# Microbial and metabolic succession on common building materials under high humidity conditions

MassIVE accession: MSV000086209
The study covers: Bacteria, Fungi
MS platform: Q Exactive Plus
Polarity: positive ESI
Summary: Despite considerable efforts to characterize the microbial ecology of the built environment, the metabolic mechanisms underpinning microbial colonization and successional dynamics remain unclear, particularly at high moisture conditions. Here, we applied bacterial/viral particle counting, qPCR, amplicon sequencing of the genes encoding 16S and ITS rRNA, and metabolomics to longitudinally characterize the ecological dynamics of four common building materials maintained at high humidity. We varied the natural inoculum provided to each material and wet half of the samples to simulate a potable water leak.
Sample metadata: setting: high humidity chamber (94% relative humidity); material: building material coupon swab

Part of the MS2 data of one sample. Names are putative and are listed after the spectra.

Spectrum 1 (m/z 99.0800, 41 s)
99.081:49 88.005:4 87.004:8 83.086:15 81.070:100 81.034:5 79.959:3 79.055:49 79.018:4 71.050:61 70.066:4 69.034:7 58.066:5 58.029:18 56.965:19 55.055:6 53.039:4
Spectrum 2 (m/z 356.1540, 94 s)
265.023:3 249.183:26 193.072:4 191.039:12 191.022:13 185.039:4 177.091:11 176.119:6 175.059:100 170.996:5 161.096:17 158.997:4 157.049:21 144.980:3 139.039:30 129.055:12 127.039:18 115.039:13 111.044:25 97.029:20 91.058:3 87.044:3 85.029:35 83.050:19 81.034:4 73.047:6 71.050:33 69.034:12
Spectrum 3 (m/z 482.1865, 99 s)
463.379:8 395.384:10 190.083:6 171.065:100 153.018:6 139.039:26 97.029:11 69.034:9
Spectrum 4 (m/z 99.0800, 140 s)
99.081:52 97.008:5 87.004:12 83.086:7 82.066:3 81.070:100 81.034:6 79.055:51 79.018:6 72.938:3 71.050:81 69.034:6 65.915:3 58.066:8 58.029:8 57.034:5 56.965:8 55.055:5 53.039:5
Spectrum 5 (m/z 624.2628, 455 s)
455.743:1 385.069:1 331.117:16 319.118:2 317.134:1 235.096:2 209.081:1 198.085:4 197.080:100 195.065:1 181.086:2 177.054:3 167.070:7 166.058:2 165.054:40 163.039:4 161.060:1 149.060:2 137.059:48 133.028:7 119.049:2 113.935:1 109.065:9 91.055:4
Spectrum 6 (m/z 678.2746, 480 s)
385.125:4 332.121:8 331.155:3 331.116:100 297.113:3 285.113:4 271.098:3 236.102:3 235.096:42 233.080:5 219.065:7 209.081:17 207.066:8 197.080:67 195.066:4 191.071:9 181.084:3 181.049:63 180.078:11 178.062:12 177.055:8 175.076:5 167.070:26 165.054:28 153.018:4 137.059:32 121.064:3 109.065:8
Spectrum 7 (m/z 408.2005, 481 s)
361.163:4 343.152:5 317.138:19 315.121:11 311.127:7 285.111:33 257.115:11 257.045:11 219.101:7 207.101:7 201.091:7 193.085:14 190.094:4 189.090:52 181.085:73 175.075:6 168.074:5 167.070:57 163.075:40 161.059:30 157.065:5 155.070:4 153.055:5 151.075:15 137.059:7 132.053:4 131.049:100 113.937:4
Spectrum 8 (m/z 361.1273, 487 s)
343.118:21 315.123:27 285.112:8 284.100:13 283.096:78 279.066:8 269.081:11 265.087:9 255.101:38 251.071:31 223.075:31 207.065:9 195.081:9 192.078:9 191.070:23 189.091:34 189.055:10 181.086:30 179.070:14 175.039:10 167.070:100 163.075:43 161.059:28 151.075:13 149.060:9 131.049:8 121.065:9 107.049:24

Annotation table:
1 (99.0800): Ion formula C6H11O+; adduct and structure open.
2 (356.1540): C13H26NO10+; most likely C13H22O10 as [M+NH4]+. No structure assigned.
3 (482.1865): Peaks explained: 171.065 C8H11O4+, 139.039 C7H7O3+, 97.029 C5H5O2+. C19H32NO13+; most likely C19H28O13 as [M+NH4]+. No structure assigned.
4 (99.0800): Fragments: 81.070 C6H9+, 71.050 C4H7O+, 69.034 C4H5O+, 57.034 C3H5O+, 55.055 C4H7+, 53.039 C4H5+. Ion formula C6H11O+; adduct and structure open.
5 (624.2628): C30H42NO13+; most likely C30H38O13 as [M+NH4]+. No structure assigned. Likely class: Dibenzylbutane lignans.
6 (678.2746): C33H44NO14+; most likely C33H40O14 as [M+NH4]+. No structure assigned. Likely class: Furanoid lignans.
7 (408.2005): C21H30NO7+; most likely C21H26O7 as [M+NH4]+. No structure assigned.
8 (361.1273): C19H21O7+; most likely C19H20O7 as [M+H]+. No structure assigned.
